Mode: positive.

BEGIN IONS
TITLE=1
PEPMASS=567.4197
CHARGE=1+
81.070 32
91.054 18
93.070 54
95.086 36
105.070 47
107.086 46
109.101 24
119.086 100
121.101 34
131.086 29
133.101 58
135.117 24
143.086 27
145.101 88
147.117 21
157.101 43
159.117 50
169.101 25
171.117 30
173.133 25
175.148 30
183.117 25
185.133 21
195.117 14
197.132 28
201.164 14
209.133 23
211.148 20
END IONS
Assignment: Composition C40H55O2+; not identified further. Likely class: Prenol lipids. RT = 8.4 min.
Peak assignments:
81.070 C6H9+
91.054 C7H7+
93.070 C7H9+
95.086 C7H11+
105.070 C8H9+
107.086 C8H11+
109.101 C8H13+
119.086 C9H11+
121.101 C9H13+
131.086 C10H11+
133.101 C10H13+
135.117 C10H15+
143.086 C11H11+
145.101 C11H13+
147.117 C11H15+
157.101 C12H13+
159.117 C12H15+
169.101 C13H13+
171.117 C13H15+
173.133 C13H17+
175.148 C13H19+
183.117 C14H15+
185.133 C14H17+
195.117 C15H15+
197.132 C15H17+
201.164 C15H21+
209.133 C16H17+
211.148 C16H19+

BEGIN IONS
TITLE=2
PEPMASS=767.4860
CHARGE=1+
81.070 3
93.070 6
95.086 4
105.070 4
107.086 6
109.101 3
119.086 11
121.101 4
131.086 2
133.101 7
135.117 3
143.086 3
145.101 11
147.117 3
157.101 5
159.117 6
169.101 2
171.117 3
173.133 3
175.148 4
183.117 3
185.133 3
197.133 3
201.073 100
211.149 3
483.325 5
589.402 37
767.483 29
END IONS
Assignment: Ion C47H68NaO7+, likely [M+Na]+ of C47H68O7; structure open. Likely class: Prenol lipids. RT = 8.4 min.
Peak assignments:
93.070 C7H9+
107.086 C8H11+
119.086 C9H11+
133.101 C10H13+
145.101 C11H13+
157.101 C12H13+
159.117 C12H15+
201.073 C7H14NaO5+
589.402 C40H54NaO2+ (C7H14O5 lost)
767.483 precursor

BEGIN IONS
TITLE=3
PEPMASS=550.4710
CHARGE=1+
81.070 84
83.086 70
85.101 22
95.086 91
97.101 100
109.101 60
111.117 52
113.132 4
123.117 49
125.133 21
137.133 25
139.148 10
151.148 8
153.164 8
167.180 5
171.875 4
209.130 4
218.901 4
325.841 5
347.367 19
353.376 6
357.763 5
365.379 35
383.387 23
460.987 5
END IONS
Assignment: Ion C30H64NO7+, likely [M+NH4]+ of C30H60O7; structure open. Likely class: Fatty Acyls. RT = 8.5 min.
Peak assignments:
81.070 C6H9+
83.086 C6H11+
85.101 C6H13+
95.086 C7H11+
97.101 C7H13+
109.101 C8H13+
111.117 C8H15+
113.132 C8H17+
123.117 C9H15+
125.133 C9H17+
137.133 C10H17+
139.148 C10H19+
151.148 C11H19+
153.164 C11H21+
167.180 C12H23+

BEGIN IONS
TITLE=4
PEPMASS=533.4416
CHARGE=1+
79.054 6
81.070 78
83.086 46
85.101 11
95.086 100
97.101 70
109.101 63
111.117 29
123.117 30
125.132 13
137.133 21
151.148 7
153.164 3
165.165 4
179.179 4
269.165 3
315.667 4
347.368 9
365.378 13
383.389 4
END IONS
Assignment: Ion C30H61O7+, likely [M+H]+ of C30H60O7; structure open. Likely class: Fatty Acyls. RT = 8.5 min.
Peak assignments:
79.054 C6H7+
81.070 C6H9+
83.086 C6H11+
85.101 C6H13+
95.086 C7H11+
97.101 C7H13+
109.101 C8H13+
111.117 C8H15+
123.117 C9H15+
125.132 C9H17+
137.133 C10H17+
151.148 C11H19+
179.179 C13H23+
365.378 C25H49O+ (C5H12O6 lost)
383.389 C25H51O2+ (C5H10O5 lost)

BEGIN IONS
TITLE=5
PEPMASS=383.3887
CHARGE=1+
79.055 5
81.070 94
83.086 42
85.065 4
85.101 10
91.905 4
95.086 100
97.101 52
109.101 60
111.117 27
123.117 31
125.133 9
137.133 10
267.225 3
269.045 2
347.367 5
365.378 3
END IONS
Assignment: Composition C25H51O2+; not identified further. RT = 8.5 min.
Peak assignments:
79.055 C6H7+
81.070 C6H9+
83.086 C6H11+
85.101 C6H13+
95.086 C7H11+
97.101 C7H13+
109.101 C8H13+
111.117 C8H15+
123.117 C9H15+
125.133 C9H17+
137.133 C10H17+
347.367 C25H47+ (2 H2O lost)

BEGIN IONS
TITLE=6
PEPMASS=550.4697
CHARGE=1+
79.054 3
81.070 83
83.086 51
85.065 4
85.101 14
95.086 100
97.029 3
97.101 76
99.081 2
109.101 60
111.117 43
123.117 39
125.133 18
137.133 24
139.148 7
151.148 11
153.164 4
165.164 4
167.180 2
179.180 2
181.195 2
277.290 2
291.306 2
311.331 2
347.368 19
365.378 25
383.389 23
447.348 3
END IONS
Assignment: Ion C30H64NO7+, likely [M+NH4]+ of C30H60O7; structure open. Likely class: Fatty Acyls. RT = 8.5 min.
Peak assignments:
81.070 C6H9+
83.086 C6H11+
85.101 C6H13+
95.086 C7H11+
97.101 C7H13+
109.101 C8H13+
111.117 C8H15+
123.117 C9H15+
125.133 C9H17+
137.133 C10H17+
139.148 C10H19+
151.148 C11H19+
165.164 C12H21+
383.389 C25H51O2+ (C5H13NO5 lost)

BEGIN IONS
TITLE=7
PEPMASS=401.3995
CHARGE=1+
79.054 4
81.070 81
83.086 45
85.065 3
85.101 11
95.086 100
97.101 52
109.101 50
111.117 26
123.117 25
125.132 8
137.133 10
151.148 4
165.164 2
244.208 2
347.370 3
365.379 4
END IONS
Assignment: Ion C25H53O3+, likely [M+H]+ of C25H52O3; structure open. Likely class: Fatty Acyls. RT = 8.5 min.
Peak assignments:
81.070 C6H9+
83.086 C6H11+
85.101 C6H13+
95.086 C7H11+
97.101 C7H13+
109.101 C8H13+
111.117 C8H15+
123.117 C9H15+
125.132 C9H17+
137.133 C10H17+
151.148 C11H19+
365.379 C25H49O+ (2 H2O lost)

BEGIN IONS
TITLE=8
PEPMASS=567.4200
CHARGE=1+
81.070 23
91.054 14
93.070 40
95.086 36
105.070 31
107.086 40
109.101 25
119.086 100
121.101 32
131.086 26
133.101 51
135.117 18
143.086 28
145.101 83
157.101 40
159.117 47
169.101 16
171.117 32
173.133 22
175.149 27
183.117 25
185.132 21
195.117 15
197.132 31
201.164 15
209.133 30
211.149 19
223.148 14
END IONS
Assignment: Composition C40H55O2+; not identified further. Likely class: Prenol lipids. RT = 8.5 min.
Peak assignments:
81.070 C6H9+
91.054 C7H7+
93.070 C7H9+
95.086 C7H11+
105.070 C8H9+
107.086 C8H11+
109.101 C8H13+
119.086 C9H11+
121.101 C9H13+
131.086 C10H11+
133.101 C10H13+
135.117 C10H15+
143.086 C11H11+
145.101 C11H13+
157.101 C12H13+
159.117 C12H15+
169.101 C13H13+
171.117 C13H15+
173.133 C13H17+
175.149 C13H19+
183.117 C14H15+
185.132 C14H17+
195.117 C15H15+
197.132 C15H17+
201.164 C15H21+
209.133 C16H17+
211.149 C16H19+
223.148 C17H19+

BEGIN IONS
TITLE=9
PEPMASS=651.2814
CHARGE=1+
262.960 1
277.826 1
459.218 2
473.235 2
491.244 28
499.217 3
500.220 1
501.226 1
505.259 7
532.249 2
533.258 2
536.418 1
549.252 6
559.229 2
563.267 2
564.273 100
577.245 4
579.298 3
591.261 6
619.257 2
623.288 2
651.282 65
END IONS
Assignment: No confident match or formula. RT = 8.6 min

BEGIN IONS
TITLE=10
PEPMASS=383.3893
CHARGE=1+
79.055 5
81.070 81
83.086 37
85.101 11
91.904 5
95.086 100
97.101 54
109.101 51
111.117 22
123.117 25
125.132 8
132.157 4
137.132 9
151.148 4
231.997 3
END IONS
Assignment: Composition C25H51O2+; not identified further. RT = 8.7 min.
Peak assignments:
79.055 C6H7+
81.070 C6H9+
83.086 C6H11+
85.101 C6H13+
95.086 C7H11+
97.101 C7H13+
109.101 C8H13+
111.117 C8H15+
123.117 C9H15+
125.132 C9H17+
137.132 C10H17+
151.148 C11H19+

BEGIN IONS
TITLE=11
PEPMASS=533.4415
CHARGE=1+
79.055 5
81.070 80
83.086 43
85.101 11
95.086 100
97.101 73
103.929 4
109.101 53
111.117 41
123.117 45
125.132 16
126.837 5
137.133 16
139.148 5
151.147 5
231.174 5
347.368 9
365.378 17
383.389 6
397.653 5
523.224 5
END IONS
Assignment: Ion C30H61O7+, likely [M+H]+ of C30H60O7; structure open. Likely class: Fatty Acyls. RT = 8.7 min.
Peak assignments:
79.055 C6H7+
81.070 C6H9+
83.086 C6H11+
85.101 C6H13+
95.086 C7H11+
97.101 C7H13+
109.101 C8H13+
111.117 C8H15+
123.117 C9H15+
125.132 C9H17+
137.133 C10H17+
139.148 C10H19+
151.147 C11H19+
231.174 C16H23O+
365.378 C25H49O+ (C5H12O6 lost)
383.389 C25H51O2+ (C5H10O5 lost)

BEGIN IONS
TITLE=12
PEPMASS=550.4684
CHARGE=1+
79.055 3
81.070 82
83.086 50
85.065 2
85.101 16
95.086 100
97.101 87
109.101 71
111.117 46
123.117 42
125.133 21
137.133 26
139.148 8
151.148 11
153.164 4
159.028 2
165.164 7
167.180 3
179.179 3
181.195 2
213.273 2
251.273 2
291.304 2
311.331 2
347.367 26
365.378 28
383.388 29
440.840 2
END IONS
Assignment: Ion C30H64NO7+, likely [M+NH4]+ of C30H60O7; structure open. Likely class: Fatty Acyls. RT = 8.7 min.
Peak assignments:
81.070 C6H9+
83.086 C6H11+
85.101 C6H13+
95.086 C7H11+
97.101 C7H13+
109.101 C8H13+
111.117 C8H15+
123.117 C9H15+
125.133 C9H17+
137.133 C10H17+
139.148 C10H19+
151.148 C11H19+
153.164 C11H21+
165.164 C12H21+
383.388 C25H51O2+ (C5H13NO5 lost)

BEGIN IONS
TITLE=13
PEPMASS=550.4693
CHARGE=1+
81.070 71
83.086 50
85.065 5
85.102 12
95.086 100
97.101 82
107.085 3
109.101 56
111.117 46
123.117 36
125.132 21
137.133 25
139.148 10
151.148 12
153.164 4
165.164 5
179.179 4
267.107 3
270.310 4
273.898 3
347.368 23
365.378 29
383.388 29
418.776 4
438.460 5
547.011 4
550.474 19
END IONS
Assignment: Ion C30H64NO7+, likely [M+NH4]+ of C30H60O7; structure open. Likely class: Fatty Acyls. RT = 8.8 min.
Peak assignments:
81.070 C6H9+
83.086 C6H11+
85.065 C5H9O+
85.102 C6H13+
95.086 C7H11+
97.101 C7H13+
109.101 C8H13+
111.117 C8H15+
123.117 C9H15+
125.132 C9H17+
137.133 C10H17+
139.148 C10H19+
151.148 C11H19+
153.164 C11H21+
165.164 C12H21+
383.388 C25H51O2+ (C5H13NO5 lost)
550.474 precursor

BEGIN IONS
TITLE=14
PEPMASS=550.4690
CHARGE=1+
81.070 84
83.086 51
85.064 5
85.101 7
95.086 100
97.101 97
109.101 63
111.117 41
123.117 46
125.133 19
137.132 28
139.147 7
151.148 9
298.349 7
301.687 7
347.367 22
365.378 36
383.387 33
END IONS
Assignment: Ion C30H64NO7+, likely [M+NH4]+ of C30H60O7; structure open. Likely class: Fatty Acyls. RT = 8.8 min.
Peak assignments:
81.070 C6H9+
83.086 C6H11+
85.064 C5H9O+
85.101 C6H13+
95.086 C7H11+
97.101 C7H13+
109.101 C8H13+
111.117 C8H15+
123.117 C9H15+
125.133 C9H17+
137.132 C10H17+
151.148 C11H19+

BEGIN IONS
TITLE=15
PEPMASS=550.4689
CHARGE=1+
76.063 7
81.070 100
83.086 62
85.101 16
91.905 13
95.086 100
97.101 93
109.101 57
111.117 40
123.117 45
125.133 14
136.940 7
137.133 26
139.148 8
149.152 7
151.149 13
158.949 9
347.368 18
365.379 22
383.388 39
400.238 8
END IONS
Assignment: Ion C30H64NO7+, likely [M+NH4]+ of C30H60O7; structure open. Likely class: Fatty Acyls. RT = 8.9 min.
Peak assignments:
81.070 C6H9+
83.086 C6H11+
85.101 C6H13+
95.086 C7H11+
97.101 C7H13+
109.101 C8H13+
111.117 C8H15+
123.117 C9H15+
125.133 C9H17+
137.133 C10H17+
139.148 C10H19+
151.149 C11H19+
383.388 C25H51O2+ (C5H13NO5 lost)

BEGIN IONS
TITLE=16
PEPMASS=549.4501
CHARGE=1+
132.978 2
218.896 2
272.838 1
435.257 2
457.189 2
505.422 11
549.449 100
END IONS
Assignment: Not annotated. RT = 9.0 min

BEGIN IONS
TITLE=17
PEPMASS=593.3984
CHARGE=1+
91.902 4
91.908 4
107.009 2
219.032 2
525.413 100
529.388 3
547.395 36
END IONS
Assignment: Unknown. RT = 9.2 min

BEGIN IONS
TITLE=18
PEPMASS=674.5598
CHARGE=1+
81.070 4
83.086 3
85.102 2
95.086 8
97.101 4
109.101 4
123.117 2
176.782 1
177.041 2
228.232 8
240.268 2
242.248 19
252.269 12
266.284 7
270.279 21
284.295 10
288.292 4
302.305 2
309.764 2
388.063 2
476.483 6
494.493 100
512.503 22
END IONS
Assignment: Ion C38H76NO8+, likely [M+H]+ of C38H75NO8; structure open. Likely class: Sphingolipids. RT = 9.2 min.
Peak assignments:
81.070 C6H9+
95.086 C7H11+
109.101 C8H13+
228.232 C14H30NO+
242.248 C15H32NO+
252.269 C17H34N+
266.284 C18H36N+
270.279 C17H36NO+
284.295 C18H38NO+
476.483 C32H62NO+ (C6H14O7 lost)
494.493 C32H64NO2+ (C6H12O6 lost)
512.503 C32H66NO3+ (C6H10O5 lost)

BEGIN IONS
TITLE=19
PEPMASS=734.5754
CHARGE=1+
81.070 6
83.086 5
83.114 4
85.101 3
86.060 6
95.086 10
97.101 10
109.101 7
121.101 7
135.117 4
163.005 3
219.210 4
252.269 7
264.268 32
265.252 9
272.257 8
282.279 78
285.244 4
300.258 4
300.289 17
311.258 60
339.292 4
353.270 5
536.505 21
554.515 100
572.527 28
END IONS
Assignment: Ion C40H80NO10+, likely [M+H]+ of C40H79NO10; structure open. Likely class: Sphingolipids. RT = 9.3 min.
Peak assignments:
81.070 C6H9+
83.086 C6H11+
86.060 C4H8NO+
95.086 C7H11+
97.101 C7H13+
109.101 C8H13+
121.101 C9H13+
135.117 C10H15+
219.210 C16H27+
252.269 C17H34N+
264.268 C18H34N+
265.252 C18H33O+
282.279 C18H36NO+
285.244 C17H33O3+
311.258 C19H35O3+
353.270 C21H37O4+
536.505 C34H66NO3+ (C6H14O7 lost)
554.515 C34H68NO4+ (C6H12O6 lost)
572.527 C34H70NO5+ (C6H10O5 lost)

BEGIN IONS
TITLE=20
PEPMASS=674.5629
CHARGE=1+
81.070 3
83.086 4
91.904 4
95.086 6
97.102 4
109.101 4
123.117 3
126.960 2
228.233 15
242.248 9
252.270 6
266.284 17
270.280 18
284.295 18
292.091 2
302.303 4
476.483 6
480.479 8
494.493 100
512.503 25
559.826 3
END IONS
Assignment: No confident match or formula. RT = 9.3 min

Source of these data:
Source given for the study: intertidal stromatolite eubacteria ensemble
Instrument: Q Exactive
Preparation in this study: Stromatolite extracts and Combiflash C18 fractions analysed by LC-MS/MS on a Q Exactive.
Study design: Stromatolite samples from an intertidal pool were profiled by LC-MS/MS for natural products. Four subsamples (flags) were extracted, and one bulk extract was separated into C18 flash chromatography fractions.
Setting: intertidal pool
Dataset: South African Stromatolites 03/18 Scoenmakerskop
